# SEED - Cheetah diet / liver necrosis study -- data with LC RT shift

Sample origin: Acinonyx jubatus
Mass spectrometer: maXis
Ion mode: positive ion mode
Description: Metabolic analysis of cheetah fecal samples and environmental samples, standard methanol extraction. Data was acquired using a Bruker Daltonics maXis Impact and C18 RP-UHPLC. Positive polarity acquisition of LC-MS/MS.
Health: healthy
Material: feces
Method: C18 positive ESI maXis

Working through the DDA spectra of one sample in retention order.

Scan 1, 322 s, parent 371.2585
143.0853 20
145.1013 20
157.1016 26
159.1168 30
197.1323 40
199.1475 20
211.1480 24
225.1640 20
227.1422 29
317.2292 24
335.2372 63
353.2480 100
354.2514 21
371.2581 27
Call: The ion is C24H35O3+. Likely class: Steroids and steroid derivatives. May be an in-source fragment.
Peak assignments: m/z 143.0853 C11H11+; m/z 145.1013 C11H13+; m/z 157.1016 C12H13+; m/z 159.1168 C12H15+; m/z 197.1323 C15H17+; m/z 199.1475 C15H19+; m/z 211.1480 C16H19+; m/z 225.1640 C17H21+; m/z 227.1422 C16H19O+; m/z 335.2372 C24H31O+ loss of 2 H2O; m/z 353.2480 C24H33O2+ loss of H2O; m/z 371.2581 C24H35O3+ (precursor)

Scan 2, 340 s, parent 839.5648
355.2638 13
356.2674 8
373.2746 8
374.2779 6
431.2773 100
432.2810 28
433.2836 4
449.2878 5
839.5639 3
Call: The ion is C48H80NaO10+. Likely class: Steroids and steroid derivatives.
Peak assignments: m/z 355.2638 C24H35O2+; m/z 373.2746 C24H37O3+; m/z 449.2878 C24H42NaO6+; m/z 839.5639 C48H80NaO10+ (precursor)

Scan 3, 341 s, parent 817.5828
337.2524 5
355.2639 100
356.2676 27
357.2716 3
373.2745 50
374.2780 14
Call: The ion is C48H81O10+. Likely class: Steroids and steroid derivatives.
Possible structures for C24H40O5 [2M+H]+ (probability): cholic acid, CC(CCC(=O)O)C1CCC2C3C(O)CC4CC(O)CCC4(C)C3CC(O)C12C 30%; not listed 70%
Peak assignments: m/z 337.2524 C24H33O+; m/z 355.2639 C24H35O2+; m/z 373.2745 C24H37O3+

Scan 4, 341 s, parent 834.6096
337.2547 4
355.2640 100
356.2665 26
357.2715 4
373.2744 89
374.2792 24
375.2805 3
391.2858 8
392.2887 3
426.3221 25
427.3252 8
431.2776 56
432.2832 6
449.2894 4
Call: The ion is C48H84NO10+. Likely class: Steroids and steroid derivatives.
Peak assignments: m/z 355.2640 C24H35O2+; m/z 373.2744 C24H37O3+; m/z 391.2858 C24H39O4+; m/z 426.3221 C24H44NO5+; m/z 431.2776 C26H39O5+; m/z 449.2894 C26H41O6+

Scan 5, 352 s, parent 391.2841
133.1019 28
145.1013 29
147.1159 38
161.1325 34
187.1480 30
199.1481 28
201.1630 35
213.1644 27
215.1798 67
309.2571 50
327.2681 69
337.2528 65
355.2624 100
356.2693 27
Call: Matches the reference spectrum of 12-Ketolithocholic acid. Formula C24H38O4, ion [M+H]+, structure C(CC(C)C1CCC2C3CCC4CC(O)CCC4(C)C3CC(=O)C12C)C(=O)O. Isomers are not excluded.
Peak assignments: m/z 133.1019 C10H13+; m/z 145.1013 C11H13+; m/z 147.1159 C11H15+; m/z 161.1325 C12H17+; m/z 187.1480 C14H19+; m/z 199.1481 C15H19+; m/z 201.1630 C15H21+; m/z 213.1644 C16H21+; m/z 215.1798 C16H23+; m/z 309.2571 C23H33+ loss of CH6O4; m/z 327.2681 C23H35O+ loss of CH2O2 + H2O; m/z 337.2528 C24H33O+ loss of 3 H2O; m/z 355.2624 C24H35O2+ loss of 2 H2O

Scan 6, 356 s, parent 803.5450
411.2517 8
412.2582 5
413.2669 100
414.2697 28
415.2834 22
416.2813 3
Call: The ion is C48H76NaO8+. Likely class: Steroids and steroid derivatives.

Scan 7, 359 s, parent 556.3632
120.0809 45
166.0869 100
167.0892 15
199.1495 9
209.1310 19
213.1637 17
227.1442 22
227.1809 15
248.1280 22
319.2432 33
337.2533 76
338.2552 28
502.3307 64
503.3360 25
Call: C33H49NO6, seen as [M+H]+. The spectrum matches Phe-CA, C1CC2(C)C(CC1O)CC(O)C1C2CC(O)C2(C)C(C(C)CCC(=O)NC(Cc3ccccc3)C(=O)O)CCC12 (MSI level 2). Stereochemistry is not determined.
Peak assignments: m/z 120.0809 C8H10N+ phenylalanine immonium; m/z 166.0869 C9H12NO2+ (*NC(Cc1ccccc1)C(=O)O); m/z 213.1637 C16H21+; m/z 227.1442 C16H19O+; m/z 248.1280 C14H18NO3+ (*C(C)CCC(=O)NC(Cc1ccccc1)C(=O)O); m/z 319.2432 C24H31+; m/z 337.2533 C24H33O+; m/z 502.3307 C33H44NO3+ loss of 3 H2O

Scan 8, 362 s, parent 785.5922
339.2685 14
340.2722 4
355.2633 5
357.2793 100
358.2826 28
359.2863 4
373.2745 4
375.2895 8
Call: The ion is C48H81O8+.
Possible structures for C24H40O4 [2M+H]+ (probability): Deoxycholic acid, CC(CCC(=O)O)C1CCC2C3CCC4CC(O)CCC4(C)C3CC(O)C12C 30%; ChenoDeoxyCholic acid, CC(CCC(=O)O)C1CCC2C3C(O)CC4CC(O)CCC4(C)C3CCC12C 13%; Hyodeoxycholic acid, CC(CCC(=O)O)C1CCC2C3CC(O)C4CC(O)CCC4(C)C3CCC12C 5%; CC(CCC(=O)O)C1CCC2C3CCC4CC(O)CCC4(C)C3C(O)CC12C 4%; 1beta,3alpha-Dihydroxy-5beta-cholan-24-oic Acid, CC(CCC(=O)O)C1CCC2C3CCC4CC(O)CC(O)C4(C)C3CCC12C 3%; not listed 45%
Peak assignments: m/z 339.2685 C24H35O+; m/z 355.2633 C24H35O2+; m/z 357.2793 C24H37O2+; m/z 373.2745 C24H37O3+; m/z 375.2895 C24H39O3+

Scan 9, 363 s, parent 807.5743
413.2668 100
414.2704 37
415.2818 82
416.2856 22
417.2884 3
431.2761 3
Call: The ion is C48H80NaO8+. Likely class: Steroids and steroid derivatives.
Peak assignments: m/z 415.2818 C24H40NaO4+

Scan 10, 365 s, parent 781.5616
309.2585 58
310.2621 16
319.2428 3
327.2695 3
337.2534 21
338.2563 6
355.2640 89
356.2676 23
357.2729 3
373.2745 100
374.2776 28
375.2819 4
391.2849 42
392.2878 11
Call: The ion is C48H77O8+. Likely class: Steroids and steroid derivatives.
Peak assignments: m/z 309.2585 C23H33+; m/z 337.2534 C24H33O+; m/z 355.2640 C24H35O2+; m/z 373.2745 C24H37O3+; m/z 391.2849 C24H39O4+

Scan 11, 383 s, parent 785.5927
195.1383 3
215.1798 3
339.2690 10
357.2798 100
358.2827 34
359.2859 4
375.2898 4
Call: The ion is C48H81O8+. Likely class: Steroids and steroid derivatives.
Peak assignments: m/z 339.2690 C24H35O+; m/z 357.2798 C24H37O2+

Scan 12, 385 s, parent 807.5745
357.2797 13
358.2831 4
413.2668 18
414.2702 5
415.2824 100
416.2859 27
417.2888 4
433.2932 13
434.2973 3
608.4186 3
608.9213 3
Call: The ion is C48H80NaO8+.
Peak assignments: m/z 357.2797 C24H37O2+; m/z 415.2824 C24H40NaO4+

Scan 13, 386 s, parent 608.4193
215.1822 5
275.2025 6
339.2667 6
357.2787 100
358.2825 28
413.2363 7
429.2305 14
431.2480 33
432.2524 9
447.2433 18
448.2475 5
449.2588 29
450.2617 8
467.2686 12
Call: Unassigned.

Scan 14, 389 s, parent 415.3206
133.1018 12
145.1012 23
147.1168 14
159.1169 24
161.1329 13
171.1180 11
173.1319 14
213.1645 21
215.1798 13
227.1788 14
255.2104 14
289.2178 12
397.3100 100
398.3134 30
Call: Neutral formula C27H46O5 ([M+H-2H2O]+); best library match trihydroxycholestanoic acid, SMILES CC(CCCC(C)C1CCC2C3C(O)CC4CC(O)CCC4(C)C3CC(O)C12C)C(=O)O.
Peak assignments: m/z 133.1018 C10H13+; m/z 145.1012 C11H13+; m/z 147.1168 C11H15+; m/z 159.1169 C12H15+; m/z 161.1329 C12H17+; m/z 173.1319 C13H17+; m/z 213.1645 C16H21+; m/z 215.1798 C16H23+; m/z 227.1788 C17H23+; m/z 255.2104 C19H27+; m/z 397.3100 C27H41O2+ loss of H2O

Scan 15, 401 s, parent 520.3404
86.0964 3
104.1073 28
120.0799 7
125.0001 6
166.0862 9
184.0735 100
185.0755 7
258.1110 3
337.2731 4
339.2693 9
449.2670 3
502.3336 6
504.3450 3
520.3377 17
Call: [M+H]+ of LPC 18:2, C26H50NO7P (rule-based lipid annotation).
Peak assignments: m/z 104.1073 C5H14NO+; m/z 120.0799 C8H10N+; m/z 125.0001 C2H6O4P+; m/z 166.0862 C9H12NO2+; m/z 184.0735 C5H15NO4P+; m/z 339.2693 C24H35O+; m/z 520.3377 C26H51NO7P+ (precursor)

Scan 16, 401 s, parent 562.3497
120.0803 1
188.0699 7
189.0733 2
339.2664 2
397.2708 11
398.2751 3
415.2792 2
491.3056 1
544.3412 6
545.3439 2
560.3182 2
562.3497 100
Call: Phe-DCA, CC(CCC(=O)NC(Cc1ccccc1)C(=O)O)C1CCC2C3CCC4CC(O)CCC4(C)C3CC(O)C12C or a close isomer (C33H49NO5, [M+Na]+). Likely class: Steroids and steroid derivatives.
Possible structures for C33H49NO5 [M+Na]+ (probability): Phe-DCA, CC(CCC(=O)NC(Cc1ccccc1)C(=O)O)C1CCC2C3CCC4CC(O)CCC4(C)C3CC(O)C12C 47%; Phenylalanine conjugated chenodeoxycholic acid, CC(CCC(=O)NC(Cc1ccccc1)C(=O)O)C1CCC2C3C(O)CC4CC(O)CCC4(C)C3CCC12C 6%; CC(CCC(=O)NC(Cc1ccccc1)C(=O)O)C1CCC2C3C(O)CC4CCCCC4(C)C3CC(O)C12C (in silico) 4%; not listed 43%
Peak assignments: m/z 120.0803 C8H10N+; m/z 188.0699 C11H10NO2+; m/z 339.2664 C22H36NaO+; m/z 397.2708 C24H38NaO3+; m/z 544.3412 C33H47NNaO4+ loss of H2O; m/z 562.3497 C33H49NNaO5+ (precursor)

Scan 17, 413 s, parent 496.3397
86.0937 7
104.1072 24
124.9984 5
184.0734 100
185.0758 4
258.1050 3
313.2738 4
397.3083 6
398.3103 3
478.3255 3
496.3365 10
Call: [M+H]+ of LPC 16:0, C24H50NO7P (rule-based lipid annotation).
Peak assignments: m/z 104.1072 C5H14NO+; m/z 184.0734 C5H15NO4P+; m/z 397.3083 C20H46O5P+ loss of C4H5NO2; m/z 496.3365 C24H51NO7P+ (precursor)

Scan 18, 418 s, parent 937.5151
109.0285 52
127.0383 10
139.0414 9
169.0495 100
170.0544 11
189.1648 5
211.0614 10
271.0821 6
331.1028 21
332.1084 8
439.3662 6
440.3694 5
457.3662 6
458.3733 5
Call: The ion is C49H77O17+. Likely class: Prenol lipids.
Peak assignments: m/z 109.0285 C6H5O2+; m/z 127.0383 C6H7O3+; m/z 169.0495 C8H9O4+; m/z 189.1648 C14H21+; m/z 271.0821 C12H15O7+; m/z 331.1028 C14H19O9+; m/z 457.3662 C30H49O3+

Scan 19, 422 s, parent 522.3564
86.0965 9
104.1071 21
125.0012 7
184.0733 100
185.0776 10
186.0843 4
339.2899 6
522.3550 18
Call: Level 3: LPC 18:1 | C26H52NO7P | [M+H]+. Double-bond position and branching are not determined.
Peak assignments: m/z 86.0965 C5H12N+; m/z 104.1071 C5H14NO+; m/z 184.0733 C5H15NO4P+; m/z 339.2899 C21H39O3+; m/z 522.3550 C26H53NO7P+ (precursor)

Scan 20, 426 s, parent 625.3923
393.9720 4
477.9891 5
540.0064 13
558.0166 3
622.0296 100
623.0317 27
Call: Unknown.

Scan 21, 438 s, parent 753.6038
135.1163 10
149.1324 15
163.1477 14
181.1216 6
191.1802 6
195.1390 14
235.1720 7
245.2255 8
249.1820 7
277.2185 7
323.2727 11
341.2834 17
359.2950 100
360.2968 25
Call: The ion is C48H81O6+. Likely class: Steroids and steroid derivatives.
Peak assignments: m/z 135.1163 C10H15+; m/z 149.1324 C11H17+; m/z 163.1477 C12H19+; m/z 181.1216 C11H17O2+; m/z 191.1802 C14H23+; m/z 195.1390 C12H19O2+; m/z 245.2255 C18H29+; m/z 323.2727 C24H35+; m/z 341.2834 C24H37O+; m/z 359.2950 C24H39O2+

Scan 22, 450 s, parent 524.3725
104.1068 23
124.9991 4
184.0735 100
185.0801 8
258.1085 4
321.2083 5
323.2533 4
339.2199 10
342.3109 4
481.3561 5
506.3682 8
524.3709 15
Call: Fragments are those of a lysophosphatidylcholine. Mass fits LPC 18:0, C26H54NO7P, as [M+H]+. The spectrum gives chain length, not branching or attachment site.
Peak assignments: m/z 104.1068 C5H14NO+; m/z 124.9991 C2H6O4P+; m/z 184.0735 C5H15NO4P+; m/z 185.0801 C9H13O4+; m/z 524.3709 C26H55NO7P+ (precursor)

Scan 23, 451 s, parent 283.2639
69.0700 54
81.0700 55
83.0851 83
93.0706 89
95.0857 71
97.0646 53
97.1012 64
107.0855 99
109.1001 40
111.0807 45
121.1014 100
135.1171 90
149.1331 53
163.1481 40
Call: The ion is C18H35O2+.
Peak assignments: m/z 69.0700 C5H9+; m/z 81.0700 C6H9+; m/z 83.0851 C6H11+; m/z 93.0706 C7H9+; m/z 95.0857 C7H11+; m/z 97.0646 C6H9O+; m/z 97.1012 C7H13+; m/z 107.0855 C8H11+; m/z 111.0807 C7H11O+; m/z 121.1014 C9H13+; m/z 135.1171 C10H15+; m/z 149.1331 C11H17+

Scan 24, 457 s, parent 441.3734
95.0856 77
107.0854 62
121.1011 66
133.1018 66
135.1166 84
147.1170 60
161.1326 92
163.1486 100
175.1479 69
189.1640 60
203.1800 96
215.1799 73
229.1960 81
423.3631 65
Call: Level 2: Soyaspongenol C | C30H48O2 | [M+H]+ | CC1(C)C=CC2(C)CCC3(C)C(=CCC4C5(C)CCC(O)C(C)(CO)C5CCC43C)C2C1 Isomers are not excluded.
Peak assignments: m/z 95.0856 C7H11+; m/z 107.0854 C8H11+; m/z 121.1011 C9H13+; m/z 133.1018 C10H13+; m/z 135.1166 C10H15+; m/z 147.1170 C11H15+; m/z 161.1326 C12H17+; m/z 163.1486 C12H19+; m/z 175.1479 C13H19+; m/z 189.1640 C14H21+; m/z 203.1800 C15H23+; m/z 215.1799 C16H23+; m/z 229.1960 C17H25+; m/z 423.3631 C30H47O+ loss of H2O

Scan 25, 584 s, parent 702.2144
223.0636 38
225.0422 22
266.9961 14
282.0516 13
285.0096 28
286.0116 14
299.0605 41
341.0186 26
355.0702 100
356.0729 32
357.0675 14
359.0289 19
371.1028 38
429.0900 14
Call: No confident match or formula.

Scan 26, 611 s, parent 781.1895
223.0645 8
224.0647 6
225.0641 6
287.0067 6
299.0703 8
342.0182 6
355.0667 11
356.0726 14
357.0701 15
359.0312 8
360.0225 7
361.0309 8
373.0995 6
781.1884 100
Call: Not annotated.

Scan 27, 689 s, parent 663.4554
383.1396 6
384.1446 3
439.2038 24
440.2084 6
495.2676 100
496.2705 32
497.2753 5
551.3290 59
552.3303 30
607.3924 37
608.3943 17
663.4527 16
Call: Level 2: Tris(2,4-di-tert-butylphenyl)phosphate | C42H63O4P | [M+H]+ | CC(C)(C)c1ccc(OP(=O)(Oc2ccc(C(C)(C)C)cc2C(C)(C)C)Oc2ccc(C(C)(C)C)cc2C(C)(C)C)c(C(C)(C)C)c1. (Organic phosphoric acids and derivatives).
Peak assignments: m/z 383.1396 C22H24O4P+; m/z 439.2038 C26H32O4P+; m/z 495.2676 C30H40O4P+; m/z 551.3290 C34H48O4P+; m/z 607.3924 C38H56O4P+ loss of C4H8; m/z 663.4527 C42H64O4P+ (precursor)

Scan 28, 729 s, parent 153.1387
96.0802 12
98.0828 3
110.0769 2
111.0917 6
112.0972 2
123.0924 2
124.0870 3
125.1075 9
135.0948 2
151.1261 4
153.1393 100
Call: The ion is C9H17N2+. Likely class: Azepanes.
Peak assignments: m/z 96.0802 C6H10N+ loss of C3H7N; m/z 111.0917 C6H11N2+ loss of C3H6; m/z 123.0924 C7H11N2+ loss of C2H6; m/z 125.1075 C7H13N2+ loss of C2H4; m/z 153.1393 C9H17N2+ (precursor)

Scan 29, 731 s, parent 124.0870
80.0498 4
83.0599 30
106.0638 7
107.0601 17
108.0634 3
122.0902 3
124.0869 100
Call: The ion is C6H10N3+. Likely class: Diazines.
Peak assignments: m/z 80.0498 C5H6N+ loss of CH4N2; m/z 83.0599 C4H7N2+ loss of C2H3N; m/z 107.0601 C6H7N2+ loss of NH3; m/z 124.0869 C6H10N3+ (precursor)
